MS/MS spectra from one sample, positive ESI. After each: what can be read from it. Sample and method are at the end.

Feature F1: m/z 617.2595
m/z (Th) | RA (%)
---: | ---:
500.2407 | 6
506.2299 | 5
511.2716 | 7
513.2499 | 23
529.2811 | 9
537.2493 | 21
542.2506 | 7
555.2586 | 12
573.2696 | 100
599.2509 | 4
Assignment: Ion C33H37N4O8+, likely [M+H]+ of C33H36N4O8; structure open. Likely class: Tetrapyrroles and derivatives. Confidence 0.98. Retention 11.9 min.
Peaks:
  500.2407 C31H34NO5+ loss of C2H3N3O3
  513.2499 C32H35NO5+•
  529.2811 C31H37N4O4+ loss of C2O4
  537.2493 C32H33N4O4+ loss of CH4O4
  555.2586 C32H35N4O5+ loss of CH2O3
  573.2696 C32H37N4O6+ loss of CO2

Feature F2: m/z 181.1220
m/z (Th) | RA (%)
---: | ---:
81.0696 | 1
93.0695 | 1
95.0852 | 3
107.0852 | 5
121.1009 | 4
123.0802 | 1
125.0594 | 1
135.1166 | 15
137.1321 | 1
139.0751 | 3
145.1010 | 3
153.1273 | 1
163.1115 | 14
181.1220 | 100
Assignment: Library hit: Dihydroactinidiolide; C11H16O2; [M+H]+; CC1(C)CCCC2(C)OC(=O)C=C12. Belongs to Organoheterocyclic compounds > Benzofurans. Retention 11.8 min.
Peaks:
  81.0696 C6H9+ loss of C5H8O2
  93.0695 C7H9+ loss of C4H8O2
  95.0852 C7H11+ loss of C4H6O2
  107.0852 C8H11+ loss of C3H6O2
  121.1009 C9H13+ loss of C2H4O2
  123.0802 C8H11O+ loss of C3H6O
  125.0594 C7H9O2+ loss of C4H8
  135.1166 C10H15+ loss of CH2O2
  137.1321 C10H17+ loss of CO2
  139.0751 C8H11O2+ loss of C3H6
  145.1010 C11H13+ loss of 2 H2O
  153.1273 C10H17O+ loss of CO
  163.1115 C11H15O+ loss of H2O
  181.1220 C11H17O2+ (precursor)

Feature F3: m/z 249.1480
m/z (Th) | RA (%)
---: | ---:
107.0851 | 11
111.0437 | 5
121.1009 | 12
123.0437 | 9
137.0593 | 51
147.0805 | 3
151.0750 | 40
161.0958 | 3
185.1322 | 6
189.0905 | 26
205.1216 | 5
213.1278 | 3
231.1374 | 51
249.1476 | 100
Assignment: Ion formula C15H21O3+; adduct and structure open. Confidence 1.00. Retention 12.1 min.
Peaks:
  107.0851 C8H11+ loss of C7H10O3
  111.0437 C6H7O2+ loss of C9H14O
  121.1009 C9H13+ loss of C6H8O3
  123.0437 C7H7O2+ loss of C8H14O
  137.0593 C8H9O2+ loss of C7H12O
  147.0805 C10H11O+ loss of C5H10O2
  151.0750 C9H11O2+ loss of C6H10O
  161.0958 C11H13O+ loss of C4H8O2
  185.1322 C14H17+ loss of CH2O2 + H2O
  189.0905 C12H13O2+ loss of C3H8O
  205.1216 C13H17O2+ loss of C2H4O
  231.1374 C15H19O2+ loss of H2O
  249.1476 C15H21O3+ (precursor)

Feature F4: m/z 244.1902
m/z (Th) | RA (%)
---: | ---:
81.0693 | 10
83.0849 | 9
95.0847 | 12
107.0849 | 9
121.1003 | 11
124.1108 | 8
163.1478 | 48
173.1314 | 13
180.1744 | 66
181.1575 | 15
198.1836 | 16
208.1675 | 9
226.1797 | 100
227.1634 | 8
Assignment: Ion formula C13H26NO3+; adduct and structure open. Likely class: Fatty Acyls. Confidence 1.00. Retention 11.8 min.
Peaks:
  81.0693 C6H9+ loss of C7H17NO3
  83.0849 C6H11+ loss of C7H15NO3
  95.0847 C7H11+ loss of C6H15NO3
  107.0849 C8H11+ loss of C5H15NO3
  121.1003 C9H13+ loss of C4H13NO3
  124.1108 C8H14N+ loss of C5H12O3
  163.1478 C12H19+ loss of CH7NO3
  173.1314 C13H17+ loss of H9NO3
  180.1744 C12H22N+ loss of CH2O2 + H2O
  181.1575 C12H21O+ loss of CH5NO2
  226.1797 C13H24NO2+ loss of H2O
  227.1634 C13H23O3+ loss of NH3

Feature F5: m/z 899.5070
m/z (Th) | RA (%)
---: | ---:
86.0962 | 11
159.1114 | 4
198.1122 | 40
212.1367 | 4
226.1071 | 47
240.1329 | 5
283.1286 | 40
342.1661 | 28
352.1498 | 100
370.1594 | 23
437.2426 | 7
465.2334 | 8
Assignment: No annotation. Retention 12.2 min.

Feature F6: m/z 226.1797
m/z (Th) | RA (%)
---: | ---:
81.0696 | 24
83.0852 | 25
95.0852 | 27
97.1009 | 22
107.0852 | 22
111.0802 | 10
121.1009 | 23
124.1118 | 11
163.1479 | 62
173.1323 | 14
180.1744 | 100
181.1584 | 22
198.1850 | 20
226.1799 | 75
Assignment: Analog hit: Brassylic acid | O=C(O)CCCCCCCCCCCC(=O)O | [M+H-H2O]+ | delta -0.9840 | +HN -O. Ion formula C13H24NO2+. Treat the relationship as a lead only. Possibly an in-source product of F4. Retention 11.8 min.
Peaks:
  81.0696 C6H9+ loss of C7H15NO2
  83.0852 C6H11+ loss of C7H13NO2
  95.0852 C7H11+ loss of C6H13NO2
  97.1009 C7H13+ loss of C6H11NO2
  107.0852 C8H11+ loss of C5H13NO2
  111.0802 C7H11O+ loss of C6H13NO
  121.1009 C9H13+ loss of C4H11NO2
  124.1118 C8H14N+ loss of C5H10O2
  163.1479 C12H19+ loss of CH5NO2
  173.1323 C13H17+ loss of 2 H2O + NH3
  180.1744 C12H22N+ loss of CH2O2
  181.1584 C12H21O+ loss of CH3NO
  226.1799 C13H24NO2+ (precursor)

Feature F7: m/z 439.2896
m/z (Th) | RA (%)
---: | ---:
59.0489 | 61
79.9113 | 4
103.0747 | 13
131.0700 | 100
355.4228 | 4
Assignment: Ion formula C21H43O9+; adduct and structure open. Another ion of the same compound would help confirm this. Confidence 0.95. Retention 11.8 min.
Peaks:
  59.0489 C3H7O+
  103.0747 C5H11O2+
  131.0700 C6H11O3+

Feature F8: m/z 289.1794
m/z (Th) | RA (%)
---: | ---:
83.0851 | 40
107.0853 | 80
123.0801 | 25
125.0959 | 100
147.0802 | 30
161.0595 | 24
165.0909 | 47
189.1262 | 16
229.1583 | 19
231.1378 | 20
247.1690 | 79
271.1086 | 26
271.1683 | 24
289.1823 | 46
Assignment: Ion formula C18H25O3+; adduct and structure open. Confidence 1.00. Retention 12.0 min.
Peaks:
  83.0851 C6H11+
  107.0853 C8H11+ loss of C10H14O3
  123.0801 C8H11O+ loss of C10H14O2
  125.0959 C8H13O+ loss of C10H12O2
  147.0802 C10H11O+ loss of C8H14O2
  161.0595 C10H9O2+ loss of C8H16O
  165.0909 C10H13O2+ loss of C8H12O
  189.1262 C13H17O+ loss of C5H8O2
  229.1583 C16H21O+ loss of C2H4O2
  231.1378 C15H19O2+ loss of C3H6O
  247.1690 C16H23O2+ loss of C2H2O
  271.1683 C18H23O2+ loss of H2O
  289.1823 C18H25O3+ (precursor)

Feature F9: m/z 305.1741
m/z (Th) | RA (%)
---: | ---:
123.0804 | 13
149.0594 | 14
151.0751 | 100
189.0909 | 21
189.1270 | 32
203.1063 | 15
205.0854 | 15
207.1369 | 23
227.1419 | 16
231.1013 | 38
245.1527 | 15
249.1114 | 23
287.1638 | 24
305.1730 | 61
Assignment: Ion formula C18H25O4+; adduct and structure open. Confidence 0.99. Retention 12.8 min.
Peaks:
  123.0804 C8H11O+ loss of C10H14O3
  149.0594 C9H9O2+ loss of C9H16O2
  151.0751 C9H11O2+ loss of C9H14O2
  189.0909 C12H13O2+ loss of C6H12O2
  189.1270 C13H17O+ loss of C5H8O3
  203.1063 C13H15O2+ loss of C5H10O2
  205.0854 C12H13O3+ loss of C6H12O
  207.1369 C13H19O2+ loss of C5H6O2
  227.1419 C16H19O+ loss of C2H6O3
  231.1013 C14H15O3+ loss of C4H10O
  245.1527 C16H21O2+ loss of C2H4O2
  249.1114 C14H17O4+ loss of C4H8
  287.1638 C18H23O3+ loss of H2O
  305.1730 C18H25O4+ (precursor)

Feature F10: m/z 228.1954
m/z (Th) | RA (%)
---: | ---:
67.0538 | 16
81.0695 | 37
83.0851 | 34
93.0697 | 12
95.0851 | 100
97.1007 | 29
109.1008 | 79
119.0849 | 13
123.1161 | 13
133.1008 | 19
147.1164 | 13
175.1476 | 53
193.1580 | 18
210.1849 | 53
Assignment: Ion formula C13H26NO2+; adduct and structure open. Likely class: Fatty Acyls. Confidence 1.00. Retention 13.2 min.
Peaks:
  67.0538 C5H7+ loss of C8H19NO2
  81.0695 C6H9+ loss of C7H17NO2
  83.0851 C6H11+ loss of C7H15NO2
  93.0697 C7H9+ loss of C6H17NO2
  95.0851 C7H11+ loss of C6H15NO2
  97.1007 C7H13+ loss of C6H13NO2
  109.1008 C8H13+ loss of C5H13NO2
  119.0849 C9H11+ loss of C4H15NO2
  123.1161 C9H15+ loss of C4H11NO2
  133.1008 C10H13+ loss of C3H13NO2
  147.1164 C11H15+ loss of C2H11NO2
  175.1476 C13H19+ loss of 2 H2O + NH3
  193.1580 C13H21O+ loss of H2O + NH3
  210.1849 C13H24NO+ loss of H2O

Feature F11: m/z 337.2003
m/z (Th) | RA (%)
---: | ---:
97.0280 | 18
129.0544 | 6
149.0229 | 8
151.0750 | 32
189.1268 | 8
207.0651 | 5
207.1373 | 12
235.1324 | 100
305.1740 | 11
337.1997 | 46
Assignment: Ion formula C19H29O5+; adduct and structure open. Confidence 1.00. Retention 12.4 min.
Peaks:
  97.0280 C5H5O2+
  129.0544 C6H9O3+
  149.0229 C8H5O3+ loss of C11H24O2
  151.0750 C9H11O2+ loss of C10H18O3
  189.1268 C13H17O+ loss of C6H12O4
  207.0651 C11H11O4+ loss of C8H18O
  207.1373 C13H19O2+ loss of C6H10O3
  235.1324 C14H19O3+ loss of C5H10O2
  305.1740 C18H25O4+ loss of CH4O
  337.1997 C19H29O5+ (precursor)

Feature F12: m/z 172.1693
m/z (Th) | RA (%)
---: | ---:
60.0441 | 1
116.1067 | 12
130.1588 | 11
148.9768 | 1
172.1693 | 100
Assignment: Ion C10H22NO+, likely [M+H]+ of C10H21NO; structure open. Likely class: Carboxylic acids and derivatives. Confidence 0.98. Retention 13.1 min.
Candidates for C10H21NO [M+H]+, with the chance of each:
  N,N-Dibutylacetamide, CCCCN(CCCC)C(C)=O: 0.17
  something else: 0.83
Peaks:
  60.0441 C2H6NO+ loss of C8H16
  116.1067 C6H14NO+ loss of C4H8
  130.1588 C8H20N+ loss of C2H2O
  172.1693 C10H22NO+ (precursor)

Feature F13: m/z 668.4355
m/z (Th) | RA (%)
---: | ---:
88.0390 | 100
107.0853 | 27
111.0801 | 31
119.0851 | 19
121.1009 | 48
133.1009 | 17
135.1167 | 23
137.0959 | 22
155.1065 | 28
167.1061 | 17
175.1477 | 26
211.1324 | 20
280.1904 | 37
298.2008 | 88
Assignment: Tentative composition C36H62NO10+. Confidence 0.85. Retention 12.5 min.
Peaks:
  88.0390 C3H6NO2+
  107.0853 C8H11+
  111.0801 C7H11O+
  119.0851 C9H11+
  121.1009 C9H13+
  133.1009 C10H13+
  135.1167 C10H15+
  137.0959 C9H13O+
  155.1065 C9H15O2+
  167.1061 C10H15O2+
  175.1477 C13H19+
  211.1324 C12H19O3+
  280.1904 C16H26NO3+
  298.2008 C16H28NO4+

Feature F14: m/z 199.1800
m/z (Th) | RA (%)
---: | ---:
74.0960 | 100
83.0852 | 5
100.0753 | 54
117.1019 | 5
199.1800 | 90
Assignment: Ion C11H23N2O+, likely [M+H]+ of C11H22N2O; structure open. Likely class: Organic carbonic acids and derivatives. Confidence 0.95. Retention 11.6 min.
Candidates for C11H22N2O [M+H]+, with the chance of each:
  3-cyclohexyl-1,1-diethylurea, CCN(CC)C(=O)NC1CCCCC1: 0.20
  something else: 0.80
Peaks:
  74.0960 C4H12N+ loss of C7H11NO
  83.0852 C6H11+ loss of C5H12N2O
  100.0753 C5H10NO+ loss of C6H13N
  117.1019 C5H13N2O+ loss of C6H10
  199.1800 C11H23N2O+ (precursor)

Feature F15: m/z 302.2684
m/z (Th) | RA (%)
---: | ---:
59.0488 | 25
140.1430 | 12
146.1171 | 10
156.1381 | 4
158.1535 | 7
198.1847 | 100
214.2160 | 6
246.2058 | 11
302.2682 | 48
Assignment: Ion formula C17H36NO3+; adduct and structure open. Confidence 0.93. Retention 13.0 min.
Peaks:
  59.0488 C3H7O+
  140.1430 C9H18N+ loss of C8H18O3
  146.1171 C7H16NO2+ loss of C10H20O
  156.1381 C9H18NO+ loss of C8H18O2
  158.1535 C9H20NO+ loss of C8H16O2
  198.1847 C12H24NO+ loss of C5H12O2
  214.2160 C13H28NO+ loss of C4H8O2
  246.2058 C13H28NO3+ loss of C4H8
  302.2682 C17H36NO3+ (precursor)

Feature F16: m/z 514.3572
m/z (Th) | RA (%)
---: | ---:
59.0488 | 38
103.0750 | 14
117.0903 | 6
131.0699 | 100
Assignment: Ion C24H52NO10+, likely [M+NH4]+ of C24H48O10; structure open. Confidence 0.96. Retention 13.1 min.
Candidates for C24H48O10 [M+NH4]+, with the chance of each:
  CC(O)COC(C)COC(C)COC(C)COC(C)COC(C)COC(C)COC(C)C(=O)O (in silico): 0.16
  CC(O)COC(C)COC(C)COC(C)C(=O)OC(C)COC(C)COC(C)COC(C)CO: 0.08
  CC(O)COC(C)COC(C)COC(C)COC(C)COC(C)COC(C)COCCC(=O)O: 0.04
  something else: 0.72
Peaks:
  59.0488 C3H7O+
  103.0750 C5H11O2+
  117.0903 C6H13O2+
  131.0699 C6H11O3+

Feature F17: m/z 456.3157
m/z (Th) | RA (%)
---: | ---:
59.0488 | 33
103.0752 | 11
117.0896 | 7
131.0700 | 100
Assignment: Ion C21H46NO9+, likely [M+NH4]+ of C21H42O9; structure open. Likely class: Organooxygen compounds. Confidence 0.99. Retention 11.7 min.
Candidates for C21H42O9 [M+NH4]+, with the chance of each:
  CC(O)COC(C)COC(C)COC(C)COC(C)COC(C)COC(C)C(=O)O (in silico): 0.15
  CC(O)COC(C)COC(C)COC(C)COC(C)COC(C)COCCC(=O)O: 0.05
  something else: 0.80
Peaks:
  59.0488 C3H7O+
  103.0752 C5H11O2+
  131.0700 C6H11O3+

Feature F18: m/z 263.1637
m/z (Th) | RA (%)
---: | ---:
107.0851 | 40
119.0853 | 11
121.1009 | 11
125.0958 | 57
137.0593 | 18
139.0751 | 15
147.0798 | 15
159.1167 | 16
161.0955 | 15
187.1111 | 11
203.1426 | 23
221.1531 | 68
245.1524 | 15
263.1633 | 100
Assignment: Ion formula C16H23O3+; adduct and structure open. Confidence 1.00. Retention 13.2 min.
Peaks:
  107.0851 C8H11+ loss of C8H12O3
  119.0853 C9H11+ loss of C7H12O3
  121.1009 C9H13+ loss of C7H10O3
  125.0958 C8H13O+ loss of C8H10O2
  137.0593 C8H9O2+ loss of C8H14O
  139.0751 C8H11O2+ loss of C8H12O
  147.0798 C10H11O+ loss of C6H12O2
  159.1167 C12H15+ loss of C4H8O3
  161.0955 C11H13O+ loss of C5H10O2
  187.1111 C13H15O+ loss of C3H8O2
  203.1426 C14H19O+ loss of C2H4O2
  221.1531 C14H21O2+ loss of C2H2O
  245.1524 C16H21O2+ loss of H2O
  263.1633 C16H23O3+ (precursor)

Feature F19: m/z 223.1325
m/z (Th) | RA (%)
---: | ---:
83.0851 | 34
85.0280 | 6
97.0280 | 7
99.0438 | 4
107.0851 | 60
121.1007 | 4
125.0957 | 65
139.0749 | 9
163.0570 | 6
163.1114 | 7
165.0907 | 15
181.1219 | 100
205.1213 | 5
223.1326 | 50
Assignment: Ion formula C13H19O3+; adduct and structure open. Confidence 0.99. Retention 12.4 min.
Peaks:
  83.0851 C6H11+ loss of C7H8O3
  85.0280 C4H5O2+ loss of C9H14O
  97.0280 C5H5O2+ loss of C8H14O
  99.0438 C5H7O2+ loss of C8H12O
  107.0851 C8H11+ loss of C5H8O3
  121.1007 C9H13+ loss of C4H6O3
  125.0957 C8H13O+ loss of C5H6O2
  139.0749 C8H11O2+ loss of C5H8O
  163.1114 C11H15O+ loss of C2H4O2
  165.0907 C10H13O2+ loss of C3H6O
  181.1219 C11H17O2+ loss of C2H2O
  205.1213 C13H17O2+ loss of H2O
  223.1326 C13H19O3+ (precursor)

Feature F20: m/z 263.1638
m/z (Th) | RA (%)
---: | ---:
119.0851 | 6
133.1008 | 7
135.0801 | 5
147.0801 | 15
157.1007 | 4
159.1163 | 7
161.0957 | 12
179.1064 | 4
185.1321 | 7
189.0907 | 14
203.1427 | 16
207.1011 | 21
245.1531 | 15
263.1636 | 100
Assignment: Level 3: related to the [M+H]+ ion of Terrecyclic Acid, C=C1C(=O)CC2C3CCC(C(=O)O)C12CC3(C)C, with +CH2 (+14.0157 Da). Formula C16H22O3, [M+H]+. The scaffold is a hypothesis. Retention 12.0 min.
Peaks:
  119.0851 C9H11+ loss of C7H12O3
  133.1008 C10H13+ loss of C6H10O3
  147.0801 C10H11O+ loss of C6H12O2
  157.1007 C12H13+ loss of C4H10O3
  159.1163 C12H15+ loss of C4H8O3
  161.0957 C11H13O+ loss of C5H10O2
  179.1064 C11H15O2+ loss of C5H8O
  185.1321 C14H17+ loss of C2H6O3
  189.0907 C12H13O2+ loss of C4H10O
  203.1427 C14H19O+ loss of C2H4O2
  207.1011 C12H15O3+ loss of C4H8
  245.1531 C16H21O2+ loss of H2O
  263.1636 C16H23O3+ (precursor)

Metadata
Source given for the study: environmental samples
Acquired on: Q Exactive
Preparation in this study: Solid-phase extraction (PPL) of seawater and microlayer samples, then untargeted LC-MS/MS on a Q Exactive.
Material: sea surface microlayer
Extract: solid-phase extraction (PPL)
Setting: seaspray mesocosm
Dataset: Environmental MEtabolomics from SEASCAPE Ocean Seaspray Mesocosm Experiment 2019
